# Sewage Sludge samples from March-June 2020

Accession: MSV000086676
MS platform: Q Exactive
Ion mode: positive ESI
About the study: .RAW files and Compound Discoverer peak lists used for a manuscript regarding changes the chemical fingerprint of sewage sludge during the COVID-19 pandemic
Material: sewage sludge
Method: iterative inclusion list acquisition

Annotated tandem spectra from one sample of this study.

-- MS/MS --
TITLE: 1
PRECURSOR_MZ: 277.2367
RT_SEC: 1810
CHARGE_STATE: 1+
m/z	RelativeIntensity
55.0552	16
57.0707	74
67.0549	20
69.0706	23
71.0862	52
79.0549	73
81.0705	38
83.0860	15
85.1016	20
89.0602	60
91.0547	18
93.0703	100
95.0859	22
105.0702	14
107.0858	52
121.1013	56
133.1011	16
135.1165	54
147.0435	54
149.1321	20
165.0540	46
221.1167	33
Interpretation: C15H33O4+; most likely C15H32O4 as [M+H]+. No structure assigned.
Peak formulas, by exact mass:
55.0552 C4H7+
57.0707 C4H9+
67.0549 C5H7+
69.0706 C5H9+
71.0862 C5H11+
79.0549 C6H7+
81.0705 C6H9+
83.0860 C6H11+
85.1016 C6H13+
91.0547 C7H7+
93.0703 C7H9+
95.0859 C7H11+
105.0702 C8H9+
107.0858 C8H11+
121.1013 C9H13+
133.1011 C10H13+
135.1165 C10H15+
149.1321 C11H17+

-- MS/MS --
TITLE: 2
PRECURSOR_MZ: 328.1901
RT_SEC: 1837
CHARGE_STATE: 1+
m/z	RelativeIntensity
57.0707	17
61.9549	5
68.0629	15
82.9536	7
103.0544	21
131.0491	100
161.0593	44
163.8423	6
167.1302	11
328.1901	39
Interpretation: The ion is C20H26NO3+.
Peak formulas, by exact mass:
57.0707 C4H9+
103.0544 C8H7+
131.0491 C9H7O+
161.0593 C10H9O2+
328.1901 C20H26NO3+ precursor

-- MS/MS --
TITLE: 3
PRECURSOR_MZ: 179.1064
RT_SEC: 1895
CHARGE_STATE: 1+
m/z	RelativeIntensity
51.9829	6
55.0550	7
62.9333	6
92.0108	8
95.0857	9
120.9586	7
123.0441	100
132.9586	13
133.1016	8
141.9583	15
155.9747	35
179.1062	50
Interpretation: C11H15O2+; most likely C11H14O2 as [M+H]+. No structure assigned.
Chance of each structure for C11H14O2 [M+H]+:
Butyl benzoate, CCCCOC(=O)c1ccccc1 0.05
Isobutyl benzoate, CC(C)COC(=O)c1ccccc1 0.04
4-(3-methylbut-3-enyl)benzene-1,2-diol, C=C(C)CCc1ccc(O)c(O)c1 0.03
CC1(C)CCc2cc(O)ccc2O1 0.03
not listed 0.85
Peak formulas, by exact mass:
55.0550 C4H7+
95.0857 C7H11+
123.0441 C7H7O2+
133.1016 C10H13+
179.1062 C11H15O2+ precursor
